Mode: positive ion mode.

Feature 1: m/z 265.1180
Small (below 15%): m/z 120.0802 [C8H10N+],203.1174 [C12H15N2O+ loss of CH2O3],219.1128 [C12H15N2O2+ loss of CH2O2],247.1421,248.0904 [C13H14NO4+ loss of NH3]
Medium (15-50%): m/z 237.1226 [C12H17N2O3+ loss of CO],247.1071 [C13H15N2O3+ loss of H2O]
Large (above 50% of base peak): m/z 265.1181 [C13H17N2O4+ (precursor)]
Annotation: Composition C13H17N2O4+; not identified further. Confidence 0.99. Observed at 152 s.

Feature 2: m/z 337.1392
Small (below 15%): m/z 220.0957 [C12H14NO3+],243.1122 [C14H15N2O2+ loss of C2H6O4],261.1227 [C14H17N2O3+ loss of C2H4O3],274.1069 [C15H16NO4+ loss of CH5NO2],275.1376 [C15H19N2O3+ loss of CH2O3],277.1165 [C14H17N2O4+ loss of C2H4O2],291.0967 [C14H15N2O5+ loss of C2H6O],291.1323 [C15H19N2O4+ loss of CH2O2],292.1168 [C15H18NO5+ loss of CH3NO],293.1477 [C15H21N2O4+ loss of CO2],301.1157,305.1123 [C15H17N2O5+ loss of CH4O],309.1436 [C15H21N2O5+ loss of CO],319.0912,319.1276 [C16H19N2O5+ loss of H2O],319.1646,320.1107 [C16H18NO6+ loss of NH3]
Large (above 50% of base peak): m/z 337.1380 [C16H21N2O6+ (precursor)]
Annotation: Tentative composition C16H21N2O6+. Confidence 0.85. Observed at 153 s.

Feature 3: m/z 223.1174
Small (below 15%): m/z 59.0488 [C3H7O+],87.0436 [C4H7O2+],89.0593 [C4H9O2+],163.0962 [C7H15O4+ loss of C2H4O2],205.1339
Large (above 50% of base peak): m/z 117.0542 [C5H9O3+]
Annotation: Likely formula C9H18O6 ([M+H]+, ion C9H19O6+). Confidence 1.00. Observed at 154 s.
Ranked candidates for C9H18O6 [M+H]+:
- methyl 2-[2-[2-(2-hydroxyethoxy)ethoxy]ethoxy]acetate, COC(=O)COCCOCCOCCO 0.22
- 2-[2-(2-hydroxyethoxy)ethoxy]ethyl 2-methoxyacetate, COCC(=O)OCCOCCOCCO 0.12
- something else 0.66

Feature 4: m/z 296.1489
Small (below 15%): m/z 149.0958 [C10H13O+],165.0904 [C10H13O2+],191.1060 [C12H15O2+],192.1011 [C11H14NO2+],207.9610,208.1324 [C12H18NO2+ loss of C3H4O3],222.1113 [C12H16NO3+ loss of C3H6O2],223.1320 [C13H19O3+ loss of C2H3NO2],232.0967 [C13H14NO3+ loss of C2H8O2],232.1322 [C14H18NO2+ loss of CH2O2 + H2O],238.1067 [C12H16NO4+ loss of C3H6O],250.1072 [C13H16NO4+ loss of C2H6O],254.1381 [C13H20NO4+ loss of C2H2O],278.1005,278.1375 [C15H20NO4+ loss of H2O],281.9614
Medium (15-50%): m/z 250.1430 [C14H20NO3+ loss of CH2O2]
Large (above 50% of base peak): m/z 296.1495 [C15H22NO5+ (precursor)]
Annotation: Likely formula C15H21NO5 ([M+H]+, ion C15H22NO5+). Confidence 0.93. Observed at 171 s.

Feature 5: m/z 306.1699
Small (below 15%): m/z 96.0804 [C6H10N+],205.0856 [C12H13O3+],228.1376 [C15H18NO+ loss of C2H6O3],256.1326 [C16H18NO2+ loss of CH6O2],260.1640 [C16H22NO2+ loss of CH2O2],274.1432 [C16H20NO3+ loss of CH4O],275.1395,288.1265,288.1590 [C17H22NO3+ loss of H2O],289.1179,289.1561
Large (above 50% of base peak): m/z 306.1697 [C17H24NO4+ (precursor)]
Annotation: Likely formula C17H23NO4 ([M+H]+, ion C17H24NO4+). Confidence 0.92. Observed at 192 s.
Ranked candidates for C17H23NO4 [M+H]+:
- COC1CC=C2CCN3CCCC4(O)COC(=O)C=C4C23C1 0.21
- COC1CC=C2CCN3CCCC4(CO)OC(=O)C=C4C23C1 0.06
- CCC1=CC2CC3(OC(=O)C=C13)C1CCC(C(OC)OC)N21 0.04
- COC(=O)CCC1CC2=CC(=O)OC23CC1N1CCCCC13 (in silico) 0.03
- something else 0.66

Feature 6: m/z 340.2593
Medium (15-50%): m/z 209.1646 [C12H21N2O+],227.1752 [C12H23N2O2+],323.2516
Large (above 50% of base peak): m/z 322.2484 [C18H32N3O2+ loss of H2O],340.2587 [C18H34N3O3+ (precursor)]
Annotation: Composition C18H34N3O3+; not identified further. Confidence 1.00. Observed at 199 s.

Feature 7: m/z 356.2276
Small (below 15%): m/z 118.0573,161.0802 [C7H13O4+],177.1116 [C8H17O4+],338.1228,339.1260,356.2223
Medium (15-50%): m/z 89.0592 [C4H9O2+],133.0855 [C6H13O3+],311.1683 [C13H27O8+ loss of C2H7N]
Large (above 50% of base peak): m/z 117.0541 [C5H9O3+]
Annotation: Likely formula C15H30O8 ([M+NH4]+, ion C15H34NO8+). Confidence 0.93. Observed at 203 s.
Ranked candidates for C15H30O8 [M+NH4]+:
- CCOCCOCCOCCOCCOCCOCC(=O)OC 0.30
- CCOC(=O)CCOCCOCCOCCOCCOCCO 0.04
- something else 0.66

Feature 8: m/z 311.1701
Small (below 15%): m/z 59.0488 [C3H7O+],133.0854 [C6H13O3+],293.1158,293.1496,294.1319
Medium (15-50%): m/z 89.0592 [C4H9O2+]
Large (above 50% of base peak): m/z 117.0541 [C5H9O3+]
Annotation: Likely formula C13H26O8 ([M+H]+, ion C13H27O8+). Confidence 0.93. Observed at 203 s.
Ranked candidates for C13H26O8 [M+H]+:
- COC(=O)COCCOCCOCCOCCOCCO 0.38
- something else 0.62

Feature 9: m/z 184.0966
Small (below 15%): m/z 110.0594 [C6H8NO+ loss of C3H6O2],122.0964 [C8H12N+ loss of CH2O3],138.0907 [C8H12NO+ loss of CH2O2],156.0104,160.0304
Medium (15-50%): m/z 124.0752 [C7H10NO+ loss of C2H4O2],166.0857 [C9H12NO2+ loss of H2O]
Large (above 50% of base peak): m/z 184.0967 [C9H14NO3+ (precursor)]
Annotation: Likely formula C9H13NO3 ([M+H]+, ion C9H14NO3+). Confidence 0.89. Observed at 210 s.
Ranked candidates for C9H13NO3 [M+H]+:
- CC1(C)OC(=O)C2C(=O)NCCC21 0.07
- O=C(O)CC12CCCN1C(=O)CC2 (in silico) 0.04
- something else 0.89

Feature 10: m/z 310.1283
Small (below 15%): m/z 138.0910 [C8H12NO+],218.1169 [C13H16NO2+ loss of C2H4O4],232.0956 [C13H14NO3+ loss of C2H6O3],236.1270 [C13H18NO3+ loss of C2H2O3],248.1263 [C14H18NO3+ loss of CH2O3],250.1068 [C13H16NO4+ loss of C2H4O2],260.0917 [C14H14NO4+ loss of CH6O2],274.1060 [C15H16NO4+ loss of 2 H2O],274.1409,278.1007 [C14H16NO5+ loss of CH4O],282.1351,292.0807,292.1523,292.1893
Medium (15-50%): m/z 246.1116 [C14H16NO3+ loss of CH2O2 + H2O],264.1224 [C14H18NO4+ loss of CH2O2]
Large (above 50% of base peak): m/z 292.1164 [C15H18NO5+ loss of H2O],310.1270 [C15H20NO6+ (precursor)]
Annotation: Likely formula C15H19NO6 ([M+H]+, ion C15H20NO6+). Confidence 0.84. Observed at 215 s.

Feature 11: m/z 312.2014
Small (below 15%): m/z 89.0592 [C4H9O2+],157.0854 [C8H13O3+],263.1480 [C12H23O6+ loss of CH7NO],280.1745 [C12H26NO6+ loss of CH4O],294.1330
Medium (15-50%): m/z 131.0698 [C6H11O3+],175.0959
Large (above 50% of base peak): m/z 87.0435 [C4H7O2+]
Annotation: Likely formula C13H26O7 ([M+NH4]+, ion C13H30NO7+). Class: Organooxygen compounds. Confidence 0.98. Observed at 216 s.
Ranked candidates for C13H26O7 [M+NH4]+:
- COCCOCCOCCOCCOCCOC(C)=O 0.18
- 2-methoxy-1,4,7,10,13,16-hexaoxacyclooctadecane, COC1COCCOCCOCCOCCOCCO1 0.07
- COCCOCCOCCOCCOCCOCC=O 0.03
- something else 0.72

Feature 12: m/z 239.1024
Small (below 15%): m/z 89.0596 [C4H9O2+],161.0703 [C9H9N2O+ loss of C2H6O3],178.0855 [C10H12NO2+ loss of CH3NO2],179.0694 [C10H11O3+ loss of CH4N2O],179.0807 [C9H11N2O2+ loss of C2H4O2],179.1056,189.0654 [C10H9N2O2+ loss of CH6O2],193.0841,193.0995,197.0957,207.0762 [C10H11N2O3+ loss of CH4O],208.0598 [C10H10NO4+ loss of CH5N],211.0732,211.1108,221.1160,222.0756 [C11H12NO4+ loss of NH3]
Medium (15-50%): m/z 221.0922 [C11H13N2O3+ loss of H2O]
Large (above 50% of base peak): m/z 239.1030 [C11H15N2O4+ (precursor)]
Annotation: Composition C11H15N2O4+; not identified further. Confidence 1.00. Observed at 222 s.

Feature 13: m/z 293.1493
Small (below 15%): m/z 124.0752 [C7H10NO+],136.0756 [C8H10NO+],171.1199,202.1219 [C13H16NO+ loss of C2H5NO3],218.1175 [C13H16NO2+ loss of C2H5NO2],220.1328 [C13H18NO2+ loss of C2H3NO2],233.1167 [C14H17O3+ loss of CH4N2O],247.0958 [C14H15O4+ loss of CH6N2],247.1422 [C14H19N2O2+ loss of CH2O2],248.1276 [C14H18NO3+ loss of CH3NO],258.1118 [C15H16NO3+ loss of H2O + NH3],261.1245,265.1233,275.1071,276.1223 [C15H18NO4+ loss of NH3]
Medium (15-50%): m/z 264.1226 [C14H18NO4+ loss of CH3N],275.1372 [C15H19N2O3+ loss of H2O]
Large (above 50% of base peak): m/z 293.1483 [C15H21N2O4+ (precursor)]
Annotation: Tentative composition C15H21N2O4+. Confidence 0.84. Observed at 224 s.
Ranked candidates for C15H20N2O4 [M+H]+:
- Epiderstatin, CC1CC(C)C(O)=NC1=CC(=O)CC1CC(=O)N=C(O)C1 0.18
- Bripiodionen, CC(C)C1OC(=C2C(=O)C(CC(N)=O)N=C2O)C=CC1C 0.09
- something else 0.73

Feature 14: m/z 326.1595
Small (below 15%): m/z 74.0232 [C2H4NO2+],95.0851 [C7H11+],138.0547 [C7H8NO2+],155.1064 [C9H15O2+],202.1219 [C13H16NO+],221.1166 [C13H17O3+],230.1167 [C14H16NO2+ loss of C2H8O4],276.1220 [C15H18NO4+ loss of CH6O2]
Medium (15-50%): m/z 175.1114 [C12H15O+],193.1218 [C12H17O2+],203.1061 [C13H15O2+],248.1275 [C14H18NO3+ loss of C2H6O3],266.1389,294.1321 [C15H20NO5+ loss of CH4O],308.1114,308.1477 [C16H22NO5+ loss of H2O]
Large (above 50% of base peak): m/z 280.1537 [C15H22NO4+ loss of CH2O2],326.1577 [C16H24NO6+ (precursor)]
Annotation: Likely formula C16H23NO6 ([M+H]+, ion C16H24NO6+). Confidence 0.93. Observed at 227 s.

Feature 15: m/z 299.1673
Small (below 15%): m/z 81.0694 [C6H9+],93.0694 [C7H9+],95.0850 [C7H11+],107.0850 [C8H11+],123.1163 [C9H15+],131.0156 [C5H7O2S+],141.0731 [C8H13S+],143.0156 [C6H7O2S+],149.1319 [C11H17+],163.0750 [C10H11O2+],163.1477 [C12H19+],173.1320 [C13H17+],187.1478 [C14H19+],191.1426 [C13H19O+],233.1529 [C15H21O2+ loss of CH6OS],253.1234,281.1202
Large (above 50% of base peak): m/z 299.1671 [C16H27O3S+ (precursor)]
Annotation: Tentative composition C16H27O3S+. Confidence 0.75. Observed at 231 s.

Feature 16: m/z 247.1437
Small (below 15%): m/z 174.0909 [C11H12NO+ loss of C3H7NO],212.1065 [C14H14NO+ loss of H2O + NH3],218.1043,229.1354
Medium (15-50%): m/z 230.1169 [C14H16NO2+ loss of NH3]
Large (above 50% of base peak): m/z 202.1221 [C13H16NO+ loss of CH3NO],247.1446 [C14H19N2O2+ (precursor)]
Annotation: Composition C14H19N2O2+; not identified further. Confidence 1.00. Observed at 263 s.

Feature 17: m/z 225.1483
Small (below 15%): m/z 99.0437 [C5H7O2+],197.1316,205.0643
Medium (15-50%): m/z 85.0280 [C4H5O2+],107.0850 [C8H11+],121.1008 [C9H13+],123.1164 [C9H15+],125.0957 [C8H13O+],139.1113 [C9H15O+ loss of C4H6O2],149.0956 [C10H13O+ loss of C3H8O2],167.1061 [C10H15O2+ loss of C3H6O],179.1062 [C11H15O2+ loss of C2H6O],183.1375 [C11H19O2+ loss of C2H2O],197.0953,207.1009,219.0801
Large (above 50% of base peak): m/z 207.1374 [C13H19O2+ loss of H2O],225.1481 [C13H21O3+ (precursor)]
Annotation: Composition C13H21O3+; not identified further. Confidence 1.00. Observed at 278 s.

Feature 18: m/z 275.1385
Small (below 15%): m/z 93.0695 [C7H9+],108.0805 [C7H10N+],152.0702 [C8H10NO2+],187.1113 [C13H15O+ loss of C2H4N2O2],201.0899 [C13H13O2+ loss of C2H6N2O],201.1272 [C14H17O+ loss of CH2N2O2],215.1051 [C14H15O2+ loss of CH4N2O],229.0835,229.1210,233.1131,247.1103,247.1469,257.0907,257.1250,257.1541,258.1121 [C15H16NO3+ loss of NH3]
Medium (15-50%): m/z 136.0753 [C8H10NO+]
Large (above 50% of base peak): m/z 275.1388 [C15H19N2O3+ (precursor)]
Annotation: Tentative composition C15H19N2O3+. Confidence 0.63. Observed at 284 s.

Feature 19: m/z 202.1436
Small (below 15%): m/z 97.1007 [C7H13+],107.0851 [C8H11+ loss of C2H9NO3],135.0801 [C9H11O+ loss of CH9NO2],142.1223 [C8H16NO+ loss of C2H4O2],152.1066 [C9H14NO+ loss of CH6O2],171.1010 [C9H15O3+ loss of CH5N]
Medium (15-50%): m/z 125.0957 [C8H13O+ loss of C2H7NO2],153.0906 [C9H13O2+ loss of CH7NO]
Large (above 50% of base peak): m/z 170.1171 [C9H16NO2+ loss of CH4O]
Annotation: Composition C10H20NO3+; not identified further. Class: Fatty Acyls. Confidence 1.00. Observed at 292 s.

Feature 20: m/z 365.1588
Small (below 15%): m/z 231.1357,241.1220 [C16H17O2+],255.1369 [C17H19O2+],259.1309,269.1166 [C17H17O3+ loss of C2H8O4],273.1478 [C17H21O3+ loss of C2H4O4],283.1318 [C18H19O3+ loss of CH6O4],287.1253,305.1391,321.1810,329.1366 [C19H21O5+ loss of 2 H2O],329.1739,333.1449,347.1110
Medium (15-50%): m/z 301.1421 [C18H21O4+ loss of CH2O2 + H2O],319.1518 [C18H23O5+ loss of CH2O2],347.1478 [C19H23O6+ loss of H2O]
Large (above 50% of base peak): m/z 365.1577 [C19H25O7+ (precursor)]
Annotation: Likely formula C19H24O7 ([M+H]+, ion C19H25O7+). Confidence 0.96. Observed at 296 s.

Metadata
Source given for the study: environmental samples
Mass spectrometer: LTQ Orbitrap Elite
Study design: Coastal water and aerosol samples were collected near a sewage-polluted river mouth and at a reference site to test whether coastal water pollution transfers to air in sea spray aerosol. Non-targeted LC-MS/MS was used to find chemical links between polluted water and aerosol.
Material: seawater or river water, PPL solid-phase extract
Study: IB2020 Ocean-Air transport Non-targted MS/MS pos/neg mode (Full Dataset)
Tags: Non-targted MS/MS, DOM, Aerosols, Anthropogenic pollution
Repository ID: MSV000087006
